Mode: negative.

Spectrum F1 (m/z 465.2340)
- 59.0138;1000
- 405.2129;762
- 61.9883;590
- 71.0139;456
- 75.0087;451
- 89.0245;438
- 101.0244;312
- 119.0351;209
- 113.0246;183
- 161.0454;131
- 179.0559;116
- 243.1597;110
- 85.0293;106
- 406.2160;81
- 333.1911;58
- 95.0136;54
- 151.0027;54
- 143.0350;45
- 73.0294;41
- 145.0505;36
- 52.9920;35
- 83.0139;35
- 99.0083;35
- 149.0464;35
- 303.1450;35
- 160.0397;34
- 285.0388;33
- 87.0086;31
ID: Ion formula C21H37O11-; adduct and structure open. CE 27.5.
Peak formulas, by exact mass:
59.0138 C2H3O2-
71.0139 C3H3O2-
73.0294 C3H5O2-
75.0087 C2H3O3-
85.0293 C4H5O2-
89.0245 C3H5O3-
95.0136 C5H3O2-
101.0244 C4H5O3-
113.0246 C5H5O3-
119.0351 C4H7O4-
143.0350 C6H7O4-
161.0454 C6H9O5-
179.0559 C6H11O6-
405.2129 C19H33O9- (loss of C2H4O2)

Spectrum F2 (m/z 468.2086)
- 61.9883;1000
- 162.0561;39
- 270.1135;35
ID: Level 4: C19H34NO12-. CE 27.5.

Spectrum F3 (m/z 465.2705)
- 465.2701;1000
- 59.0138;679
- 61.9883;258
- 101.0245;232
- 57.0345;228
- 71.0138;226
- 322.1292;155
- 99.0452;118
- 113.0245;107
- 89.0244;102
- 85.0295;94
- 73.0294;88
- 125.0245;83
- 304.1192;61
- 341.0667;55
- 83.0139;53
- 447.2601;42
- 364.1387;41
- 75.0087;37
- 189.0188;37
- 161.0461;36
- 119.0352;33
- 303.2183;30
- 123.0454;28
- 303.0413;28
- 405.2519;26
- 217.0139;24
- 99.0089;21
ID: Ion formula C22H41O10-; adduct and structure open. CE 27.5.
Peak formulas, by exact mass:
57.0345 C3H5O-
59.0138 C2H3O2-
71.0138 C3H3O2-
73.0294 C3H5O2-
75.0087 C2H3O3-
83.0139 C4H3O2-
85.0295 C4H5O2-
89.0244 C3H5O3-
99.0452 C5H7O2-
101.0245 C4H5O3-
113.0245 C5H5O3-
119.0352 C4H7O4-
123.0454 C7H7O2-
125.0245 C6H5O3-
161.0461 C6H9O5-
303.2183 C16H31O5- (loss of C6H10O5)
447.2601 C22H39O9- (loss of H2O)
465.2701 C22H41O10- precursor

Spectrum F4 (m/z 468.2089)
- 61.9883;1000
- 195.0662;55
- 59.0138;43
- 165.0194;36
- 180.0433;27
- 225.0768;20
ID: Precursor ion composition C19H34NO12-; no structure assigned. CE 27.5.
Peak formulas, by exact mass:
59.0138 C2H3O2-
195.0662 C10H11O4-

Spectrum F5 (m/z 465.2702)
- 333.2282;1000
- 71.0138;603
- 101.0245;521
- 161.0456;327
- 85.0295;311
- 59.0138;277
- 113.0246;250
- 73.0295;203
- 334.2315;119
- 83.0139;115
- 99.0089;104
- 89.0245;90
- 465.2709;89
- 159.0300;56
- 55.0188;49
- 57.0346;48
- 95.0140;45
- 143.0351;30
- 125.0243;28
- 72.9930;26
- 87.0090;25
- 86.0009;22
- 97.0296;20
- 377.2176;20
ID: Ion C22H41O10-, likely [M-H]- of C22H42O10; structure open. Class: Fatty Acyls. CE 27.5.
Peak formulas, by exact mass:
55.0188 C3H3O-
57.0346 C3H5O-
59.0138 C2H3O2-
71.0138 C3H3O2-
73.0295 C3H5O2-
83.0139 C4H3O2-
85.0295 C4H5O2-
89.0245 C3H5O3-
95.0140 C5H3O2-
99.0089 C4H3O3-
101.0245 C4H5O3-
113.0246 C5H5O3-
159.0300 C6H7O5-
161.0456 C6H9O5-
333.2282 C17H33O6- (loss of C5H8O4)
465.2709 C22H41O10- precursor

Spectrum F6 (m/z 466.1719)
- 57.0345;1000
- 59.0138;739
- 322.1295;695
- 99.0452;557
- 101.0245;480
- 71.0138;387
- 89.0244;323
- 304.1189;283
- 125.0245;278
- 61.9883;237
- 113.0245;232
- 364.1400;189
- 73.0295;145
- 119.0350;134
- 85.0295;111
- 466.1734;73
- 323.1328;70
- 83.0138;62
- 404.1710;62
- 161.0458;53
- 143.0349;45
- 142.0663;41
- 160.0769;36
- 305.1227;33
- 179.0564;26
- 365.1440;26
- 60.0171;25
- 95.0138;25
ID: Ion formula C22H28NO10-; adduct and structure open. CE 27.5.
Peak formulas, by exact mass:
57.0345 C3H5O-
59.0138 C2H3O2-
71.0138 C3H3O2-
73.0295 C3H5O2-
83.0138 C4H3O2-
85.0295 C4H5O2-
89.0244 C3H5O3-
99.0452 C5H7O2-
101.0245 C4H5O3-
113.0245 C5H5O3-
119.0350 C4H7O4-
125.0245 C6H5O3-
142.0663 C10H8N-
143.0349 C6H7O4-
161.0458 C6H9O5-
304.1189 C16H18NO5- (loss of C6H10O5)
322.1295 C16H20NO6- (loss of C6H8O4)
364.1400 C18H22NO7- (loss of C4H6O3)
466.1734 C22H28NO10- precursor

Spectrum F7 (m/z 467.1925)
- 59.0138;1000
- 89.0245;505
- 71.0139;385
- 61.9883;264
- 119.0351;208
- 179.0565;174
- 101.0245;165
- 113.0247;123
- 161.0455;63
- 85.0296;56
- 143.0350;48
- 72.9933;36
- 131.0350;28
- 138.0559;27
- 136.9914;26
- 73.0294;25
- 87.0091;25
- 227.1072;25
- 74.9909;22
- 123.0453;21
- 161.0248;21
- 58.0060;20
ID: Ion formula C23H31O10-; adduct and structure open. CE 27.5.
Peak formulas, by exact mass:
59.0138 C2H3O2-
71.0139 C3H3O2-
85.0296 C4H5O2-
89.0245 C3H5O3-
101.0245 C4H5O3-
113.0247 C5H5O3-
119.0351 C4H7O4-
143.0350 C6H7O4-
161.0455 C6H9O5-
179.0565 C6H11O6-

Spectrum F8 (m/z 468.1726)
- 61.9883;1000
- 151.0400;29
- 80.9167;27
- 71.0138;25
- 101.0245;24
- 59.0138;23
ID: Tentative composition C18H30NO13-. CE 27.5.

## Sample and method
Source given for the study: Laurus nobilis
Acquired on: Q Exactive
Project: Reference metabolome of Laurus nobilis, several tissues, redundant spectra removed
